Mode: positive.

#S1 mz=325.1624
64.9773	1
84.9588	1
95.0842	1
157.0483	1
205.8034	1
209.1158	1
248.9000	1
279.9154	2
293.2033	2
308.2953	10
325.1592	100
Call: Not annotated. Eluted at 15.1 min.

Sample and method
Organism or sample type: Mus musculus
Instrument: Q Exactive HF
Run details: material: pancreatic islets
Study: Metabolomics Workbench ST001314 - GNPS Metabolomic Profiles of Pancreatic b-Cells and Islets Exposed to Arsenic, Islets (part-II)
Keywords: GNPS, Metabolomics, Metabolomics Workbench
